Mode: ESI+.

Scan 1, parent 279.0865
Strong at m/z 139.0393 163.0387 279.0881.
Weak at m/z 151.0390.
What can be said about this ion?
C14H14O6, seen as [M+H]+; assigned to planchol A, CC12OC(=O)CC1C1Oc3cc(O)cc(O)c3CC1O2. Class: Benzopyrans. Estimated probability 0.99. Retention time: 381 s.
Ranked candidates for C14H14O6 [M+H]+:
99% planchol A, CC12OC(=O)CC1C1Oc3cc(O)cc(O)c3CC1O2
1% not listed
Peaks:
139.0393 C7H7O3+
151.0390 C8H7O3+
163.0387 C9H7O3+
279.0881 C14H15O6+ precursor

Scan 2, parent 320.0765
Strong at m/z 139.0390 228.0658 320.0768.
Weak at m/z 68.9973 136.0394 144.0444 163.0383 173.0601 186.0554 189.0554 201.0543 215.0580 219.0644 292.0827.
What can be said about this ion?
Best ion formula, uncertain: C15H14NO7+. Estimated probability 0.85. Retention time: 333 s.
Peaks:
68.9973 C3HO2+
136.0394 C7H6NO2+
139.0390 C7H7O3+
144.0444 C9H6NO+
173.0601 C11H9O2+
186.0554 C11H8NO2+
189.0554 C11H9O3+
201.0543 C12H9O3+
228.0658 C13H10NO3+ (loss of C2H4O4)
292.0827 C14H14NO6+ (loss of CO)
320.0768 C15H14NO7+ precursor

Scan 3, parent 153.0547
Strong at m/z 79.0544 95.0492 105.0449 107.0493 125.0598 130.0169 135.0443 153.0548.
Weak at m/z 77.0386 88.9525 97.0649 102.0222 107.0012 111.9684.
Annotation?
Ion C8H9O3+, likely [M+H]+ of C8H8O3; structure open. Estimated probability 0.87. Retention time: 618 s.
Peaks:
77.0386 C6H5+ (loss of C2H4O3)
79.0544 C6H7+ (loss of C2H2O3)
95.0492 C6H7O+ (loss of C2H2O2)
97.0649 C6H9O+ (loss of C2O2)
107.0493 C7H7O+ (loss of CH2O2)
125.0598 C7H9O2+ (loss of CO)
135.0443 C8H7O2+ (loss of H2O)
153.0548 C8H9O3+ precursor

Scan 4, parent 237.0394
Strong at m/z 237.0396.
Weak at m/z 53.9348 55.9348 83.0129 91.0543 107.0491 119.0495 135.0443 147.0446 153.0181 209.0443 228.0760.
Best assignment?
Ion C11H9O6+, likely [M+H]+ of C11H8O6; structure open. Estimated probability 0.95. Retention time: 278 s.
Ranked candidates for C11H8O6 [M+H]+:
9% 6,7-dihydroxy-3-methyl-4-oxochromene-2-carboxylic acid, Cc1c(C(=O)O)oc2cc(O)c(O)cc2c1=O
4% Cc1c(C(=O)O)oc2c(O)c(O)ccc2c1=O (in silico)
87% not listed
Peaks:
83.0129 C4H3O2+
91.0543 C7H7+
107.0491 C7H7O+
119.0495 C8H7O+
135.0443 C8H7O2+
147.0446 C9H7O2+ (loss of C2H2O4)
153.0181 C7H5O4+ (loss of C4H4O2)
209.0443 C10H9O5+ (loss of CO)
237.0396 C11H9O6+ precursor

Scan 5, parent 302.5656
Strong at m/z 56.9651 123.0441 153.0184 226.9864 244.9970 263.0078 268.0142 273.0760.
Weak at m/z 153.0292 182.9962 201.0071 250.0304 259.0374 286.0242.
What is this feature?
No confident match or formula. Retention time: 741 s.

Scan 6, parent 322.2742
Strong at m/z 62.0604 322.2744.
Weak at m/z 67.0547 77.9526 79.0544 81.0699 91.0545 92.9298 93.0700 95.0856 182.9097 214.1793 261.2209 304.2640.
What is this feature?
NAE 18:3, C20H35NO2, [M+H]+; N-acylethanolamine by its class-specific fragments. Retention time: 1110 s.
Peaks:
62.0604 C2H8NO+
67.0547 C5H7+
79.0544 C6H7+
81.0699 C6H9+
91.0545 C7H7+
93.0700 C7H9+
95.0856 C7H11+
261.2209 C18H29O+ (loss of C2H7NO)
322.2744 C20H36NO2+ precursor

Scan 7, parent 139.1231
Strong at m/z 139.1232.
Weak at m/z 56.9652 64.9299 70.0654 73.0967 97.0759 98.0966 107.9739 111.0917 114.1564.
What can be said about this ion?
Ion formula C8H15N2+; adduct and structure open. Estimated probability 0.99. Retention time: 32 s.
Peaks:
70.0654 C4H8N+ (loss of C4H7N)
97.0759 C5H9N2+ (loss of C3H6)
98.0966 C6H12N+ (loss of C2H3N)
111.0917 C6H11N2+ (loss of C2H4)
139.1232 C8H15N2+ precursor

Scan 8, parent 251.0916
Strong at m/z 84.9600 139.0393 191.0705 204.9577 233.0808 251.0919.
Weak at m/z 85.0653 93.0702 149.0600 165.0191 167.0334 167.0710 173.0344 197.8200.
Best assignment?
Ion formula C13H15O5+; adduct and structure open. Estimated probability 1.00. Retention time: 563 s.
Peaks:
85.0653 C5H9O+
93.0702 C7H9+
139.0393 C7H7O3+
149.0600 C9H9O2+
165.0191 C8H5O4+ (loss of C5H10O)
167.0334 C8H7O4+ (loss of C5H8O)
167.0710 C9H11O3+ (loss of C4H4O2)
191.0705 C11H11O3+ (loss of C2H4O2)
233.0808 C13H13O4+ (loss of H2O)
251.0919 C13H15O5+ precursor

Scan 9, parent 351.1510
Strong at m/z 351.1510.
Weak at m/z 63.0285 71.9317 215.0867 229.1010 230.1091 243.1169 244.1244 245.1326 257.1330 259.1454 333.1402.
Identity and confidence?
Ion C22H24O2P+; neutral C22H23O2P, RDBE 12; structure open. Retention time: 1058 s.

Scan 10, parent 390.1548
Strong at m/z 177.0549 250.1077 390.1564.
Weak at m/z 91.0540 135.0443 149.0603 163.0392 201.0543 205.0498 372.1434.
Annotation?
Level 3: related to the [M+H]+ ion of Puerins I-IV, CCN1C(=O)CCC1c1c(O)cc(O)c2c1OC(c1ccc(O)c(O)c1)C(O)C2, with -C (-12.0000 Da). Ion C20H24NO7+, neutral C20H23NO7. The scaffold is a hypothesis. Retention time: 798 s.
Peaks:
135.0443 C8H7O2+
149.0603 C9H9O2+
163.0392 C9H7O3+
177.0549 C10H9O3+
205.0498 C11H9O4+
250.1077 C13H16NO4+
390.1564 C20H24NO7+ precursor

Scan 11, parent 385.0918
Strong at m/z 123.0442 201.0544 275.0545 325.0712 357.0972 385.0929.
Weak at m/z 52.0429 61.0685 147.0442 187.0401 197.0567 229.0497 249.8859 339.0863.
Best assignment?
Ion formula C20H17O8+; adduct and structure open. Estimated probability 0.97. Retention time: 927 s.
Peaks:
123.0442 C7H7O2+
147.0442 C9H7O2+
187.0401 C11H7O3+
201.0544 C12H9O3+
229.0497 C13H9O4+
325.0712 C18H13O6+ (loss of C2H4O2)
339.0863 C19H15O6+ (loss of CH2O2)
357.0972 C19H17O7+ (loss of CO)
385.0929 C20H17O8+ precursor

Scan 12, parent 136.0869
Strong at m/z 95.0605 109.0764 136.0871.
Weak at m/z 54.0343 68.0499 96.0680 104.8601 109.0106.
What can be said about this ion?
Ion formula C7H10N3+; adduct and structure open. Estimated probability 1.00. Retention time: 1331 s.
Peaks:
54.0343 C3H4N+ (loss of C4H6N2)
68.0499 C4H6N+ (loss of C3H4N2)
95.0605 C5H7N2+ (loss of C2H3N)
109.0764 C6H9N2+ (loss of HCN)
136.0871 C7H10N3+ precursor

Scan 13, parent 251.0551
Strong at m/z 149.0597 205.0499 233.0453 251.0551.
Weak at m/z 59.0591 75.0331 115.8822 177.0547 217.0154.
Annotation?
Ion C12H11O6+, likely [M+H]+ of C12H10O6; structure open. Estimated probability 0.96. Retention time: 926 s.
Peaks:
149.0597 C9H9O2+
177.0547 C10H9O3+ (loss of C2H2O3)
205.0499 C11H9O4+ (loss of CH2O2)
233.0453 C12H9O5+ (loss of H2O)
251.0551 C12H11O6+ precursor

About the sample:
Organism: Camellia sinensis
Acquired on: Thermo Q-Exactive Focus
Material: dark tea leaves
Time: 6 years storage
Treatment: Liubao tea
Factory: Guangxi Zhuang Autonomous Region Wu Zhou Tea Factory
Data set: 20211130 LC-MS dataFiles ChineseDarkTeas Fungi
